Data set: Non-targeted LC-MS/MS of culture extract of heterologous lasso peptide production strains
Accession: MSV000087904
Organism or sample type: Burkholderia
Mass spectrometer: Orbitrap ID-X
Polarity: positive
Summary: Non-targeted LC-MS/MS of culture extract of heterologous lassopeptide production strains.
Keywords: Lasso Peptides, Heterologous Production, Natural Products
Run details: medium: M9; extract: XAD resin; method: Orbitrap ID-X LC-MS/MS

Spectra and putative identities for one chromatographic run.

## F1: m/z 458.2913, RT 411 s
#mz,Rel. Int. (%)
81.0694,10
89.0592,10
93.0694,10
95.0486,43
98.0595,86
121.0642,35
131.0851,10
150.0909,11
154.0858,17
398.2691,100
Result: Composition C27H40NO5+; not identified further. Confidence 1.00.
Fragment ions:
81.0694 = C6H9+
93.0694 = C7H9+
95.0486 = C6H7O+
98.0595 = C5H8NO+
121.0642 = C8H9O+
131.0851 = C10H11+
150.0909 = C9H12NO+
154.0858 = C8H12NO2+
398.2691 = C25H36NO3+ loss of C2H4O2

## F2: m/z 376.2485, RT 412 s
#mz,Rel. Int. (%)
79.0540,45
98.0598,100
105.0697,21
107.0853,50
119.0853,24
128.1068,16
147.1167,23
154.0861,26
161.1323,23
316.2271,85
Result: Composition C22H34NO4+; not identified further. Confidence 1.00.
Fragment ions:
79.0540 = C6H7+
98.0598 = C5H8NO+
105.0697 = C8H9+
107.0853 = C8H11+
119.0853 = C9H11+
128.1068 = C7H14NO+
147.1167 = C11H15+
154.0861 = C8H12NO2+
161.1323 = C12H17+
316.2271 = C20H30NO2+ loss of C2H4O2

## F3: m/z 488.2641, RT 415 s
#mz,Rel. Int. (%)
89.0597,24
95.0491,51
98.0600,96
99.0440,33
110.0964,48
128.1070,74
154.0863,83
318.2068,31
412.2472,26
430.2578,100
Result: Composition C27H38NO7+; not identified further. Class: Fatty Acyls. Confidence 0.99.
Fragment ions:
95.0491 = C6H7O+
98.0600 = C5H8NO+
99.0440 = C5H7O2+
110.0964 = C7H12N+
128.1070 = C7H14NO+
154.0863 = C8H12NO2+
318.2068 = C19H28NO3+
412.2472 = C25H34NO4+ loss of C2H4O3
430.2578 = C25H36NO5+ loss of C2H2O2

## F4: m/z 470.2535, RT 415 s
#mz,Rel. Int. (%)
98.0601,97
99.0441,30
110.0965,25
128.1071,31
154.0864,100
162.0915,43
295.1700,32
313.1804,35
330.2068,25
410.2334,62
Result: Composition C27H36NO6+; not identified further. Confidence 1.00.
Fragment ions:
98.0601 = C5H8NO+
99.0441 = C5H7O2+
110.0965 = C7H12N+
128.1071 = C7H14NO+
154.0864 = C8H12NO2+
162.0915 = C10H12NO+
295.1700 = C20H23O2+
313.1804 = C20H25O3+
330.2068 = C20H28NO3+
410.2334 = C25H32NO4+ loss of C2H4O2

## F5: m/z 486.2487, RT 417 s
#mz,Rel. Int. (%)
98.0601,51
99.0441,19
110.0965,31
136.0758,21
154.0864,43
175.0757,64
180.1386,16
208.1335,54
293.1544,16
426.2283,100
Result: Composition C27H36NO7+; not identified further. Confidence 0.99.
Fragment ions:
98.0601 = C5H8NO+
99.0441 = C5H7O2+
110.0965 = C7H12N+
136.0758 = C8H10NO+
154.0864 = C8H12NO2+
175.0757 = C11H11O2+
180.1386 = C11H18NO+
208.1335 = C12H18NO2+
426.2283 = C25H32NO5+ loss of C2H4O2

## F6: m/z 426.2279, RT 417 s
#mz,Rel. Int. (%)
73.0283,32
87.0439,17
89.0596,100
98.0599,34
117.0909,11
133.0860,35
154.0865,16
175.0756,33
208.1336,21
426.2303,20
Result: Tentative composition C25H32NO5+. Confidence 0.81. May be an in-source fragment of F5.
Fragment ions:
73.0283 = C3H5O2+
87.0439 = C4H7O2+
98.0599 = C5H8NO+
117.0909 = C6H13O2+
154.0865 = C8H12NO2+
175.0756 = C11H11O2+
208.1336 = C12H18NO2+
426.2303 = C25H32NO5+ (precursor)

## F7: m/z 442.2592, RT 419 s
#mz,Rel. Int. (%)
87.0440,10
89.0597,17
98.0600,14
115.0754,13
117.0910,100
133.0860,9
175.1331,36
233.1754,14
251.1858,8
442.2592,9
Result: Composition C26H36NO5+; not identified further. This ion alone may not settle the call. Confidence 0.98.
Fragment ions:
87.0440 = C4H7O2+
98.0600 = C5H8NO+
115.0754 = C6H11O2+
117.0910 = C6H13O2+
175.1331 = C9H19O3+
233.1754 = C12H25O4+
251.1858 = C12H27O5+
442.2592 = C26H36NO5+ (precursor)

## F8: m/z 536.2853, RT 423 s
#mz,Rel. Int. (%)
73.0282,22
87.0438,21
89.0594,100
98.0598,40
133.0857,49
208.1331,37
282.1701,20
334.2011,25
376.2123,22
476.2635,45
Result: Composition C28H42NO9+; not identified further. Confidence 1.00.
Fragment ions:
73.0282 = C3H5O2+
87.0438 = C4H7O2+
89.0594 = C4H9O2+
98.0598 = C5H8NO+
208.1331 = C12H18NO2+
282.1701 = C15H24NO4+
334.2011 = C19H28NO4+
376.2123 = C21H30NO5+
476.2635 = C26H38NO7+ loss of C2H4O2

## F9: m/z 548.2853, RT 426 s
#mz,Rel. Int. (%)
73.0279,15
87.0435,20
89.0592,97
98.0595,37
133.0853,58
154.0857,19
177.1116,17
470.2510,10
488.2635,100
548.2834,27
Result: C27H43NNaO9+; most likely C27H43NO9 as [M+Na]+. No structure assigned. Confidence 0.96.
Possible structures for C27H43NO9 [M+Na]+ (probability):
Spliceostatin H, CC(=O)OC(C)C=CC(=O)NC1CC(C)C(CC=C(C)C=CC2OC(C)(O)CC(O)(CO)C2O)OC1C 10%
CC(=O)OC(C)C=CC(=O)NC1CC(C)C(CC=C(C)CCC2OC(C)(O)C(O)C3(CO3)C2O)OC1C 4%
other 86%
Fragment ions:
73.0279 = C3H5O2+
87.0435 = C4H7O2+
89.0592 = C4H9O2+
98.0595 = C5H8NO+
154.0857 = C8H12NO2+
177.1116 = C8H17O4+
470.2510 = C25H37NNaO6+ loss of C2H6O3
488.2635 = C27H38NO7+ loss of H5NaO2
548.2834 = C27H43NNaO9+ (precursor)

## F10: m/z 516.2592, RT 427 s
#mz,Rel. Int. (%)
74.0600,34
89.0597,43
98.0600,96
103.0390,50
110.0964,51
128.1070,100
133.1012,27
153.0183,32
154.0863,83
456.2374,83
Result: Composition C28H38NO8+; not identified further. This ion alone may not settle the call. Confidence 0.93.
Fragment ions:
74.0600 = C3H8NO+
98.0600 = C5H8NO+
103.0390 = C4H7O3+
110.0964 = C7H12N+
128.1070 = C7H14NO+
153.0183 = C7H5O4+
154.0863 = C8H12NO2+
456.2374 = C26H34NO6+ loss of C2H4O2

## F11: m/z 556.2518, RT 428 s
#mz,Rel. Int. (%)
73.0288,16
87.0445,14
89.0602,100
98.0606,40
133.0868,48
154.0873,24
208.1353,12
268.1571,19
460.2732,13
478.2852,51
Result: Composition C28H39NNaO9+; not identified further. This ion alone may not settle the call. Confidence 0.97.
Fragment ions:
73.0288 = C3H5O2+
87.0445 = C4H7O2+
89.0602 = C4H9O2+
98.0606 = C5H8NO+

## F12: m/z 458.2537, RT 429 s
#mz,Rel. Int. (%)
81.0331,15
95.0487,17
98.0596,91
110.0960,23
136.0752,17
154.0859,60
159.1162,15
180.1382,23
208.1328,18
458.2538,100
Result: Composition C26H36NO6+; not identified further. Possibly formed in the source. Confidence 0.91.
Fragment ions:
81.0331 = C5H5O+
95.0487 = C6H7O+
98.0596 = C5H8NO+
110.0960 = C7H12N+
136.0752 = C8H10NO+
154.0859 = C8H12NO2+
159.1162 = C12H15+
180.1382 = C11H18NO+
208.1328 = C12H18NO2+
458.2538 = C26H36NO6+ (precursor)

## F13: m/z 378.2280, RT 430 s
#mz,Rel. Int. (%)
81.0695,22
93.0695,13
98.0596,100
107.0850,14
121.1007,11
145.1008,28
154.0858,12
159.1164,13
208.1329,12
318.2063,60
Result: Composition C21H32NO5+; not identified further. Confidence 0.99.
Fragment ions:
81.0695 = C6H9+
93.0695 = C7H9+
98.0596 = C5H8NO+
107.0850 = C8H11+
121.1007 = C9H13+
145.1008 = C11H13+
154.0858 = C8H12NO2+
159.1164 = C12H15+
208.1329 = C12H18NO2+
318.2063 = C19H28NO3+ loss of C2H4O2

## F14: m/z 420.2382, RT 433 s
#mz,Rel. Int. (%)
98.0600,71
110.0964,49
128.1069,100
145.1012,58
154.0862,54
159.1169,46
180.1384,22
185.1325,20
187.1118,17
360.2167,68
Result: Composition C23H34NO6+; not identified further. Confidence 0.98.
Fragment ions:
98.0600 = C5H8NO+
110.0964 = C7H12N+
128.1069 = C7H14NO+
145.1012 = C11H13+
154.0862 = C8H12NO2+
159.1169 = C12H15+
180.1384 = C11H18NO+
185.1325 = C14H17+
187.1118 = C13H15O+
360.2167 = C21H30NO4+ loss of C2H4O2

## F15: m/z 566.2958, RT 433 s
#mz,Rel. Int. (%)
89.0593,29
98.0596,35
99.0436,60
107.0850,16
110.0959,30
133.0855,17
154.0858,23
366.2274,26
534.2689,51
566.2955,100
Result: C29H44NO10+; most likely C29H43NO10 as [M+H]+. No structure assigned. Confidence 0.95.
Fragment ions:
89.0593 = C4H9O2+
98.0596 = C5H8NO+
99.0436 = C5H7O2+
107.0850 = C8H11+
110.0959 = C7H12N+
154.0858 = C8H12NO2+
366.2274 = C20H32NO5+
534.2689 = C28H40NO9+ loss of CH4O
566.2955 = C29H44NO10+ (precursor)

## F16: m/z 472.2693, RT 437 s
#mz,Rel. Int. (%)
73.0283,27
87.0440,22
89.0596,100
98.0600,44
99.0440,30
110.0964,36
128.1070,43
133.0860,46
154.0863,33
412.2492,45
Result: Composition C27H38NO6+; not identified further. Confidence 1.00.
Possible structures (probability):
CC(=O)OC(C)C=CC(=O)NC1CC(C)C(CC=C(C)C=CC2OC(C)(O)CC3(CO3)C2O)OC1C as [M+H-2H2O]+ 9%
C=C1CC2(CO2)C(O)C(C=CC(C)=CCC2OC(C)C(NC(=O)C=CC(C)OC(C)=O)CC2C)O1 as [M+H-H2O]+ 8%
other 83%
Fragment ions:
73.0283 = C3H5O2+
87.0440 = C4H7O2+
98.0600 = C5H8NO+
99.0440 = C5H7O2+
110.0964 = C7H12N+
128.1070 = C7H14NO+
154.0863 = C8H12NO2+

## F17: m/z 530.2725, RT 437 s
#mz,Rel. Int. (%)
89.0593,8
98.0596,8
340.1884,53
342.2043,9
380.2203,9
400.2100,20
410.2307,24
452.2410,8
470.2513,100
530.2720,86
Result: C27H41NO8, [M+Na]+: CC(=O)OC(C)C=CC(=O)NC1CC(C)C(CC=C(C)C=CC2OC(C)(O)CC3(CO3)C2O)OC1C or an isomer (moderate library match). (Lipids and lipid-like molecules > Fatty Acyls).
Fragment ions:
98.0596 = C5H8NO+
340.1884 = C19H27NNaO3+
342.2043 = C19H29NNaO3+
380.2203 = C22H31NNaO3+
400.2100 = C21H31NNaO5+
410.2307 = C23H33NNaO4+
452.2410 = C25H35NNaO5+ loss of C2H6O3
470.2513 = C25H37NNaO6+ loss of C2H4O2
530.2720 = C27H41NNaO8+ (precursor)

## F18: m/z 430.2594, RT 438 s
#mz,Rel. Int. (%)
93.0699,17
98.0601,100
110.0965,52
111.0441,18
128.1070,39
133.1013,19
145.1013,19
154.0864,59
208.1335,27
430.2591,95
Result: Composition C25H36NO5+; not identified further. Confidence 1.00.
Fragment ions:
93.0699 = C7H9+
98.0601 = C5H8NO+
110.0965 = C7H12N+
111.0441 = C6H7O2+
128.1070 = C7H14NO+
145.1013 = C11H13+
154.0864 = C8H12NO2+
208.1335 = C12H18NO2+
430.2591 = C25H36NO5+ (precursor)

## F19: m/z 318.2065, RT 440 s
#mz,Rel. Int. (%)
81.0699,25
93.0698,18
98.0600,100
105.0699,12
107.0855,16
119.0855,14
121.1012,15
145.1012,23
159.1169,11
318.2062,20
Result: Composition C19H28NO3+; not identified further. Confidence 0.99.
Fragment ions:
81.0699 = C6H9+
93.0698 = C7H9+
98.0600 = C5H8NO+
105.0699 = C8H9+
107.0855 = C8H11+
119.0855 = C9H11+
121.1012 = C9H13+
145.1012 = C11H13+
159.1169 = C12H15+
318.2062 = C19H28NO3+ (precursor)

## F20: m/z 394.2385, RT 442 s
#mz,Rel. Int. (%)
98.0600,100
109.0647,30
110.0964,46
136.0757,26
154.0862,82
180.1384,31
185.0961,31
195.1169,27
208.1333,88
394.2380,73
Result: Composition C25H32NO3+; not identified further. This ion alone may not settle the call. Confidence 0.93.
Fragment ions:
98.0600 = C5H8NO+
109.0647 = C7H9O+
110.0964 = C7H12N+
136.0757 = C8H10NO+
154.0862 = C8H12NO2+
180.1384 = C11H18NO+
185.0961 = C13H13O+
195.1169 = C15H15+
208.1333 = C12H18NO2+
394.2380 = C25H32NO3+ (precursor)
